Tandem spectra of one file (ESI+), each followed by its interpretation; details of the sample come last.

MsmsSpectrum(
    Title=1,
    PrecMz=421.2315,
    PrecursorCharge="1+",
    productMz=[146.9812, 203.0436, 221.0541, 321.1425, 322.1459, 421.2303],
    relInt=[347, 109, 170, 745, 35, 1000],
    assignment=["C2H5NaO4P+", "C6H13NaO4P+", "C6H15NaO5P+", "C12H27NaO6P+", "", "precursor"]
)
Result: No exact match. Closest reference: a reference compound, CCCCOCCOP(=O)(OCCOCCCC)OCCOCCC(C)O ([M+Na]+ 437.2275), shifted by -15.9949 (-O). (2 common, 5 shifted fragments) Formula C18H39O7P, [M+Na]+. Suggests one oxygen fewer (a deoxy form). The link is tentative. Observed at 9.6 min.

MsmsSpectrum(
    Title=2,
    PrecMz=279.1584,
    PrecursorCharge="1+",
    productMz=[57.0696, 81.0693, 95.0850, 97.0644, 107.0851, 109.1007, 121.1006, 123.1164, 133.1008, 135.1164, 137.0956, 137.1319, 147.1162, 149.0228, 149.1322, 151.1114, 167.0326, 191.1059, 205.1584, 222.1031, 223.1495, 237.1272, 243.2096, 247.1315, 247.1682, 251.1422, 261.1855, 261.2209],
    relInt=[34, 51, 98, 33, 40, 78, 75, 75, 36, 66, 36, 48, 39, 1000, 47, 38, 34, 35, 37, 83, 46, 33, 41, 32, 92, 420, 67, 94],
    assignment=["", "C6H9+", "C7H11+", "", "C8H11+", "C8H13+", "C9H13+", "C9H15+", "", "C10H15+", "", "C10H17+", "", "C8H5O3+", "C11H17+", "", "", "", "", "", "", "", "", "", "", "", "", ""]
)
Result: Likely formula C16H22O4 ([M+H]+, ion C16H23O4+). Likely class: Benzene and substituted derivatives. Confidence 0.94. Observed at 9.8 min.
Structure candidates for C16H22O4 [M+H]+, most likely first: Dibutyl phthalate, CCCCOC(=O)c1ccccc1C(=O)OCCCC (0.08); Diisobutyl phthalate, CC(C)COC(=O)c1ccccc1C(=O)OCC(C)C (0.03); not listed (0.89)

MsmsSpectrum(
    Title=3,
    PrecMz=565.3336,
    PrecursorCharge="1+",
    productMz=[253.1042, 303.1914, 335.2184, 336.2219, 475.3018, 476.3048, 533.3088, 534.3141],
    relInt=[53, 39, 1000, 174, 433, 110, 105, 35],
    assignment=["C11H18NaO5+", "", "C18H32NaO4+", "", "C26H44NaO6+ loss of C3H6O3", "", "", ""]
)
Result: Likely formula C29H50O9 ([M+Na]+, ion C29H50NaO9+). Confidence 0.98. Observed at 10.0 min.

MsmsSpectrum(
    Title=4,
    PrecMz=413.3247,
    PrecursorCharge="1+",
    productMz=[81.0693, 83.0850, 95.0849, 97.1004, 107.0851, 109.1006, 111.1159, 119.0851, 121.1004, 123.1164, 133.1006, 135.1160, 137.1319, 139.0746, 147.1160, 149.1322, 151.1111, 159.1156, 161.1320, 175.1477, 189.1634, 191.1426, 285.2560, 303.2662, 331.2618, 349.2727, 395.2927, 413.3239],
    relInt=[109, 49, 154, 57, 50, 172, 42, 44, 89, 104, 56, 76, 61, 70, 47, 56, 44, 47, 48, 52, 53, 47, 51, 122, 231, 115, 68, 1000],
    assignment=["C6H9+", "C6H11+", "C7H11+", "C7H13+", "C8H11+", "C8H13+", "C8H15+", "C9H11+", "C9H13+", "C9H15+", "C10H13+", "C10H15+", "C10H17+", "C8H11O2+", "C11H15+", "C11H17+", "C10H15O+", "C12H15+", "C12H17+", "C13H19+", "C14H21+", "C13H19O+", "C21H33+", "C21H35O+", "C22H35O2+ loss of C2H10O3", "C22H37O3+ loss of C2H8O2", "", "precursor"]
)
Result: Formula only (level 4): C24H44O5, [M+H]+. Observed at 10.8 min.

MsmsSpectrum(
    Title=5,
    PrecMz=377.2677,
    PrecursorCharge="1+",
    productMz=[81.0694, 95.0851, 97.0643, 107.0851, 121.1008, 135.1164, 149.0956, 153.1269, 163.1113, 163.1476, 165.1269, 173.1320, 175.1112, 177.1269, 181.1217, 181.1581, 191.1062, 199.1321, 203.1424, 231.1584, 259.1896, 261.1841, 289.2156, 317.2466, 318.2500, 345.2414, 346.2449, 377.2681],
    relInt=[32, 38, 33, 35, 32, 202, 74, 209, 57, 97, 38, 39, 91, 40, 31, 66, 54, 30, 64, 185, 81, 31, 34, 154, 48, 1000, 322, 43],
    assignment=["", "", "", "", "", "C10H15+", "C10H13O+", "C10H17O+", "C11H15O+", "C12H19+", "", "", "C12H15O+", "", "", "C12H21O+", "C12H15O2+", "", "C14H19O+", "C12H23O4+", "C14H27O4+", "", "", "C21H33O2+ loss of C2H4O2", "", "C22H33O3+ loss of CH4O", "", "precursor"]
)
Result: Likely formula C23H36O4 ([M+H]+, ion C23H37O4+). Confidence 0.94. Observed at 10.9 min.

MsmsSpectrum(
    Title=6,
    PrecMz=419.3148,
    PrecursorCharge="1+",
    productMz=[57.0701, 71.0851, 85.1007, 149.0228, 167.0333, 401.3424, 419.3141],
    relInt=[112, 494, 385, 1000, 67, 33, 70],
    assignment=["C4H9+", "C5H11+", "C6H13+", "C8H5O3+", "C8H7O4+", "", "precursor"]
)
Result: Precursor ion composition C26H43O4+; no structure assigned. Observed at 11.7 min.

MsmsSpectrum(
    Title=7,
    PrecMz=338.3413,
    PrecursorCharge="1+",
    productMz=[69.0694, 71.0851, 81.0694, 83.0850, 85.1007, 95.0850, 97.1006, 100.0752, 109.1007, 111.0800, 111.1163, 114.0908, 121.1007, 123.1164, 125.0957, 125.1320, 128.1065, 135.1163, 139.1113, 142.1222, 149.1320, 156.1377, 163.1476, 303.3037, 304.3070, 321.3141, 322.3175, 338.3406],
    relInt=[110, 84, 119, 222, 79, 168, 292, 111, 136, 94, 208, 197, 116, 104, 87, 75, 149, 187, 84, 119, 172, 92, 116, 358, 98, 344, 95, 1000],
    assignment=["C5H9+", "C5H11+", "C6H9+", "C6H11+", "C6H13+", "C7H11+", "C7H13+", "C5H10NO+", "C8H13+", "C7H11O+", "C8H15+", "C6H12NO+", "C9H13+", "C9H15+", "C8H13O+", "C9H17+", "C7H14NO+", "C10H15+", "C9H15O+", "C8H16NO+", "C11H17+", "C9H18NO+", "C12H19+", "C22H39+ loss of H2O + NH3", "", "C22H41O+ loss of NH3", "", "precursor"]
)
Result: Likely formula C22H43NO ([M+H]+, ion C22H44NO+). Likely class: Fatty Acyls. Confidence 0.99. Observed at 12.0 min.

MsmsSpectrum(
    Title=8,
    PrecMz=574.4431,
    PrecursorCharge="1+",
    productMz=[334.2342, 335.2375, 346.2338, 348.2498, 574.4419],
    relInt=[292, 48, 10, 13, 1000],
    assignment=["C18H33NNaO3+", "", "", "C19H35NNaO3+", "precursor"]
)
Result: Likely formula C33H61NO5 ([M+Na]+, ion C33H61NNaO5+). Likely class: Carboxylic acids and derivatives. Confidence 0.99. Observed at 13.3 min.
Structure candidates for C33H61NO5 [M+Na]+, most likely first: CC(C)CCCCCCCC=CCCC(=O)OC(CCCCCCCCCCC(C)C)CC(=O)NCC(=O)O (0.24); 2-[8-[(Z)-pentadec-9-enoyl]oxyhexadecanoylamino]acetic acid, CCCCCC=CCCCCCCCC(=O)OC(CCCCCCCC)CCCCCCC(=O)NCC(=O)O (0.13); not listed (0.63)

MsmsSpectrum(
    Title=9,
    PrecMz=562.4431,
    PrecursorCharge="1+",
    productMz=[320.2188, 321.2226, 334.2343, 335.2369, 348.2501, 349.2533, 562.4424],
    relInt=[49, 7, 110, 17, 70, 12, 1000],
    assignment=["C17H31NNaO3+", "", "C18H33NNaO3+", "", "C19H35NNaO3+", "", "precursor"]
)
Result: Likely formula C32H61NO5 ([M+Na]+, ion C32H61NNaO5+). Likely class: Carboxylic acids and derivatives. Confidence 0.98. Observed at 13.8 min.
Structure candidates for C32H61NO5 [M+Na]+, most likely first: 2-(8-tetradecanoyloxyhexadecanoylamino)acetic acid, CCCCCCCCCCCCCC(=O)OC(CCCCCCCC)CCCCCCC(=O)NCC(=O)O (0.14); CC(C)CCCCCCCCCCC(=O)OC(CCCCCCCCCCC(C)C)CC(=O)NCC(=O)O (0.07); CCCCCCCCCCCCCC(=O)OC(CCCCCCCCCCCCC)CC(=O)NCC(=O)O (in silico) (0.06); not listed (0.73)

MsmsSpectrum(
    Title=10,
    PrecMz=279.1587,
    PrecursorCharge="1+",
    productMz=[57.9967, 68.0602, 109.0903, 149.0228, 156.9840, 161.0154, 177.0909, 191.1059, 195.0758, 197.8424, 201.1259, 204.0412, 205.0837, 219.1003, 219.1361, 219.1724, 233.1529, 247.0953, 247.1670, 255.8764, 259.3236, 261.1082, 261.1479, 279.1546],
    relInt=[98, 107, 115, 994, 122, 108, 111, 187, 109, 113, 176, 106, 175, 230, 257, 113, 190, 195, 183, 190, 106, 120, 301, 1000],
    assignment=["", "", "", "C8H5O3+", "", "", "C11H13O2+", "C12H15O2+ loss of C4H8O2", "", "", "C14H17O+ loss of C2H6O3", "", "", "C13H15O3+ loss of C3H8O", "C14H19O2+ loss of C2H4O2", "", "C15H21O2+ loss of CH2O2", "", "", "", "", "", "C16H21O3+ loss of H2O", "precursor"]
)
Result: Ion formula C16H23O4+; adduct and structure open. Likely class: Benzene and substituted derivatives. Confidence 0.98. Observed at 14.5 min.
Structure candidates for C16H22O4 [M+H]+, most likely first: Dibutyl phthalate, CCCCOC(=O)c1ccccc1C(=O)OCCCC (0.43); not listed (0.57)

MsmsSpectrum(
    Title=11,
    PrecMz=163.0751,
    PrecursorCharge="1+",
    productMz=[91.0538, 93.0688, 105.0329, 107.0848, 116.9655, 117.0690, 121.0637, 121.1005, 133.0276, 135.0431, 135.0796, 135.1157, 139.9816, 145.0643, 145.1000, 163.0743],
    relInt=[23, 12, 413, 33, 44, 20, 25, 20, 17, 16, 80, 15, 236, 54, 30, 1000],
    assignment=["C7H7+ loss of C3H4O2", "", "C7H5O+ loss of C3H6O", "C8H11+ loss of C2O2", "", "C9H9+ loss of CH2O2", "C8H9O+ loss of C2H2O", "", "C8H5O2+ loss of C2H6", "", "C9H11O+ loss of CO", "", "", "C10H9O+ loss of H2O", "", "precursor"]
)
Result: Ion formula C10H11O2+; adduct and structure open. Confidence 1.00. Observed at 14.6 min.
Structure candidates for C10H10O2 [M+H]+, most likely first: Allyl benzoate, C=CCOC(=O)c1ccccc1 (0.28); Benzoylacetone, CC(=O)CC(=O)c1ccccc1 (0.17); not listed (0.55)

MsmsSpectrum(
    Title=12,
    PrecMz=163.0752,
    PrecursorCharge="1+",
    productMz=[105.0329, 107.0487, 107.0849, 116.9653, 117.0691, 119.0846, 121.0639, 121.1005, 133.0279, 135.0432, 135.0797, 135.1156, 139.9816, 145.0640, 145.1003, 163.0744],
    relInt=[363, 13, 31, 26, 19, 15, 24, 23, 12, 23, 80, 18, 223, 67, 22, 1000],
    assignment=["C7H5O+ loss of C3H6O", "", "C8H11+ loss of C2O2", "", "C9H9+ loss of CH2O2", "C9H11+ loss of CO2", "C8H9O+ loss of C2H2O", "", "", "C8H7O2+ loss of C2H4", "C9H11O+ loss of CO", "", "", "C10H9O+ loss of H2O", "", "precursor"]
)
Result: Ion formula C10H11O2+; adduct and structure open. Confidence 1.00. Observed at 14.6 min.
Structure candidates for C10H10O2 [M+H]+, most likely first: Allyl benzoate, C=CCOC(=O)c1ccccc1 (0.28); Benzoylacetone, CC(=O)CC(=O)c1ccccc1 (0.17); not listed (0.55)

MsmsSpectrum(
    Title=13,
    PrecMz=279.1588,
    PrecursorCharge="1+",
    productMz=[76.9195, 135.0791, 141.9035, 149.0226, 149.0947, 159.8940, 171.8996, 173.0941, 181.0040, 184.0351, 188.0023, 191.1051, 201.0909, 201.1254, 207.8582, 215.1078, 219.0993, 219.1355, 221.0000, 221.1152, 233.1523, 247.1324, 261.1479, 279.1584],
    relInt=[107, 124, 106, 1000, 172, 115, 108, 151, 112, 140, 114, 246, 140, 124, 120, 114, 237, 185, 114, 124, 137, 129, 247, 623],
    assignment=["", "C9H11O+", "", "C8H5O3+", "C10H13O+", "", "", "", "", "", "", "C12H15O2+ loss of C4H8O2", "C13H13O2+ loss of C3H10O2", "", "", "", "", "", "", "", "C15H21O2+ loss of CH2O2", "C15H19O3+ loss of CH4O", "C16H21O3+ loss of H2O", "precursor"]
)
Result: Ion formula C16H23O4+; adduct and structure open. Likely class: Benzene and substituted derivatives. Confidence 0.94. Observed at 14.8 min.

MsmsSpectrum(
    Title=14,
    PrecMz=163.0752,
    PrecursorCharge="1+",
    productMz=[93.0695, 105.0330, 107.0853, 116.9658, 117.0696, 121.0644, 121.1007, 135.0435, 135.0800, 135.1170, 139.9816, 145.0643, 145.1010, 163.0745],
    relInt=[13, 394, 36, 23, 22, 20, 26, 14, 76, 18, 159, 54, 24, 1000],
    assignment=["", "C7H5O+ loss of C3H6O", "C8H11+ loss of C2O2", "", "C9H9+ loss of CH2O2", "C8H9O+ loss of C2H2O", "", "", "C9H11O+ loss of CO", "", "", "C10H9O+ loss of H2O", "", "precursor"]
)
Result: Ion formula C10H11O2+; adduct and structure open. Confidence 1.00. Observed at 14.8 min.
Structure candidates for C10H10O2 [M+H]+, most likely first: Allyl benzoate, C=CCOC(=O)c1ccccc1 (0.14); Benzoylacetone, CC(=O)CC(=O)c1ccccc1 (0.14); not listed (0.72)

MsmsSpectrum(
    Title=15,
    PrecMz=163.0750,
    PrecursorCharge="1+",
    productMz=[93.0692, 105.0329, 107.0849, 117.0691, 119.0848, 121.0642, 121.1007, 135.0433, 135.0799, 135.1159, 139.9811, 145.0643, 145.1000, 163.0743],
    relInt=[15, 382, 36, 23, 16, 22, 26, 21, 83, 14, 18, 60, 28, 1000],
    assignment=["", "C7H5O+ loss of C3H6O", "C8H11+ loss of C2O2", "C9H9+ loss of CH2O2", "C9H11+ loss of CO2", "C8H9O+ loss of C2H2O", "", "C8H7O2+ loss of C2H4", "C9H11O+ loss of CO", "", "", "C10H9O+ loss of H2O", "", "precursor"]
)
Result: Ion formula C10H11O2+; adduct and structure open. Confidence 1.00. Observed at 15.0 min.

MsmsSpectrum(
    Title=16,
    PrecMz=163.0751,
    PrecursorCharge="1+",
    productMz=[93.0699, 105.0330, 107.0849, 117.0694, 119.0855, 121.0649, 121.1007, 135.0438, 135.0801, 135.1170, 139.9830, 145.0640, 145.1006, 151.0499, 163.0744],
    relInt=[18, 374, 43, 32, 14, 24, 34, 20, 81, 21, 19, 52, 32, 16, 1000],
    assignment=["C7H9+ loss of C3H2O2", "C7H5O+ loss of C3H6O", "C8H11+ loss of C2O2", "C9H9+ loss of CH2O2", "", "C8H9O+ loss of C2H2O", "", "C8H7O2+ loss of C2H4", "C9H11O+ loss of CO", "", "", "C10H9O+ loss of H2O", "", "", "precursor"]
)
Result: Ion formula C10H11O2+; adduct and structure open. Confidence 1.00. Observed at 15.1 min.

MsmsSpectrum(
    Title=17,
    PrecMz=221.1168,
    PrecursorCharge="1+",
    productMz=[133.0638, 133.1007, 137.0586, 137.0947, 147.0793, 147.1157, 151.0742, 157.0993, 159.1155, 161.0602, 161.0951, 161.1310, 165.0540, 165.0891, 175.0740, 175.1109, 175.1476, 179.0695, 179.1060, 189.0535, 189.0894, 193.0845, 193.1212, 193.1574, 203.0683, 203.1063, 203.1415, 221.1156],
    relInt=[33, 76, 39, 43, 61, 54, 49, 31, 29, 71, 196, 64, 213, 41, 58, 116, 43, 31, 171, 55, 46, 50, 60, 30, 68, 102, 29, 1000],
    assignment=["C9H9O+ loss of C4H8O2", "C10H13+ loss of C3H4O3", "C8H9O2+ loss of C5H8O", "C9H13O+ loss of C4H4O2", "C10H11O+ loss of C3H6O2", "C11H15+ loss of C2H2O3", "C9H11O2+ loss of C4H6O", "", "C12H15+ loss of CH2O3", "", "C11H13O+ loss of C2H4O2", "", "C9H9O3+ loss of C4H8", "", "C11H11O2+ loss of C2H6O", "C12H15O+ loss of CH2O2", "", "C10H11O3+ loss of C3H6", "C11H15O2+ loss of C2H2O", "", "C12H13O2+ loss of CH4O", "C11H13O3+ loss of C2H4", "C12H17O2+ loss of CO", "", "", "C13H15O2+ loss of H2O", "", "precursor"]
)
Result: Ion formula C13H17O3+; adduct and structure open. Confidence 1.00. Observed at 15.1 min.

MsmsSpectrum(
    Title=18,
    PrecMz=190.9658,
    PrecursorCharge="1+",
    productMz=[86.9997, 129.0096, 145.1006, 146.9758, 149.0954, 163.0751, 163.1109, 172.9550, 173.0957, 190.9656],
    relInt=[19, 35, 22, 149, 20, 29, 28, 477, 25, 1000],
    assignment=["", "", "", "C6H5Cl2+ loss of CO2", "", "", "", "C7H3Cl2O+ loss of H2O", "", "precursor"]
)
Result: Likely formula C7H4Cl2O2 ([M+H]+, ion C7H5Cl2O2+). Likely class: Benzene and substituted derivatives. Confidence 0.99. Observed at 15.2 min.
Structure candidates for C7H4Cl2O2 [M+H]+, most likely first: 2,4-Dichlorobenzoic acid, O=C(O)c1ccc(Cl)cc1Cl (0.21); 2,6-dichlorobenzoic acid, O=C(O)c1c(Cl)cccc1Cl (0.10); 2,5-dichlorobenzoic acid, O=C(O)c1cc(Cl)ccc1Cl (0.09); 3,4-dichlorobenzoic acid, O=C(O)c1ccc(Cl)c(Cl)c1 (0.05); 2,3-dichlorobenzoic acid, O=C(O)c1cccc(Cl)c1Cl (0.05); not listed (0.50)

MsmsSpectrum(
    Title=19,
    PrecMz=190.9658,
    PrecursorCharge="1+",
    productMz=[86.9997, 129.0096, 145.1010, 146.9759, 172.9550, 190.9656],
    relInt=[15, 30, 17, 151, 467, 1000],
    assignment=["", "", "", "C6H5Cl2+ loss of CO2", "C7H3Cl2O+ loss of H2O", "precursor"]
)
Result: Likely formula C7H4Cl2O2 ([M+H]+, ion C7H5Cl2O2+). Likely class: Benzene and substituted derivatives. Confidence 0.99. Observed at 15.4 min.
Structure candidates for C7H4Cl2O2 [M+H]+, most likely first: 2,4-Dichlorobenzoic acid, O=C(O)c1ccc(Cl)cc1Cl (0.21); 2,6-dichlorobenzoic acid, O=C(O)c1c(Cl)cccc1Cl (0.10); 2,5-dichlorobenzoic acid, O=C(O)c1cc(Cl)ccc1Cl (0.09); 3,4-dichlorobenzoic acid, O=C(O)c1ccc(Cl)c(Cl)c1 (0.05); 2,3-dichlorobenzoic acid, O=C(O)c1cccc(Cl)c1Cl (0.05); not listed (0.50)

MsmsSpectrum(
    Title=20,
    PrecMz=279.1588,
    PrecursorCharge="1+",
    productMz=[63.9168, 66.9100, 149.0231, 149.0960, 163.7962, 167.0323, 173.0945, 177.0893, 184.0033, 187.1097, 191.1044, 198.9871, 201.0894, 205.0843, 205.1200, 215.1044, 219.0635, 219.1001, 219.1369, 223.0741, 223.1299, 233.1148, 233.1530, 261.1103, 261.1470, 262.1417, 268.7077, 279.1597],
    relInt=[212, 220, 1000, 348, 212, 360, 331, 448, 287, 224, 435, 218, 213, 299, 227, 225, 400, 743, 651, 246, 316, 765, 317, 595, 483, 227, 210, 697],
    assignment=["", "", "C8H5O3+", "C10H13O+", "", "C8H7O4+", "C12H13O+", "C11H13O2+", "", "", "", "", "C13H13O2+ loss of C3H10O2", "C12H13O3+ loss of C4H10O", "", "", "", "C13H15O3+ loss of C3H8O", "C14H19O2+ loss of C2H4O2", "", "", "", "C15H21O2+ loss of CH2O2", "", "C16H21O3+ loss of H2O", "", "", "precursor"]
)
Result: Ion formula C16H23O4+; adduct and structure open. Confidence 0.97. Observed at 15.4 min.

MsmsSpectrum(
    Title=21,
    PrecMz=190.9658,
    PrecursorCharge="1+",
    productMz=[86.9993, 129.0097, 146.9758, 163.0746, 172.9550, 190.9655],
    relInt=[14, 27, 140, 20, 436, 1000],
    assignment=["", "", "C6H5Cl2+ loss of CO2", "", "C7H3Cl2O+ loss of H2O", "precursor"]
)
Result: Likely formula C7H4Cl2O2 ([M+H]+, ion C7H5Cl2O2+). Likely class: Benzene and substituted derivatives. Confidence 0.99. Observed at 15.4 min.
Structure candidates for C7H4Cl2O2 [M+H]+, most likely first: 2,4-Dichlorobenzoic acid, O=C(O)c1ccc(Cl)cc1Cl (0.21); 2,6-dichlorobenzoic acid, O=C(O)c1c(Cl)cccc1Cl (0.10); 2,5-dichlorobenzoic acid, O=C(O)c1cc(Cl)ccc1Cl (0.09); 3,4-dichlorobenzoic acid, O=C(O)c1ccc(Cl)c(Cl)c1 (0.05); 2,3-dichlorobenzoic acid, O=C(O)c1cccc(Cl)c1Cl (0.05); not listed (0.50)

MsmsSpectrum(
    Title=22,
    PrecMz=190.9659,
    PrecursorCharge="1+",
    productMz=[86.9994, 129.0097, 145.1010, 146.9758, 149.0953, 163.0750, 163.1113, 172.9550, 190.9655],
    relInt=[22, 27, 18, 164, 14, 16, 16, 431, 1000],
    assignment=["C4H4Cl+", "", "", "C6H5Cl2+ loss of CO2", "", "", "", "C7H3Cl2O+ loss of H2O", "precursor"]
)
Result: Likely formula C7H4Cl2O2 ([M+H]+, ion C7H5Cl2O2+). Likely class: Benzene and substituted derivatives. Confidence 0.99. Observed at 15.6 min.
Structure candidates for C7H4Cl2O2 [M+H]+, most likely first: 2,4-Dichlorobenzoic acid, O=C(O)c1ccc(Cl)cc1Cl (0.21); 2,6-dichlorobenzoic acid, O=C(O)c1c(Cl)cccc1Cl (0.10); 2,5-dichlorobenzoic acid, O=C(O)c1cc(Cl)ccc1Cl (0.09); 3,4-dichlorobenzoic acid, O=C(O)c1ccc(Cl)c(Cl)c1 (0.05); 2,3-dichlorobenzoic acid, O=C(O)c1cccc(Cl)c1Cl (0.05); not listed (0.50)

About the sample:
MS platform: Q Exactive
Study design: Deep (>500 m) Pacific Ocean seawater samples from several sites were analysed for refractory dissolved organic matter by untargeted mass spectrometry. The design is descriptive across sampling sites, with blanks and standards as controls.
Run type: standard
Data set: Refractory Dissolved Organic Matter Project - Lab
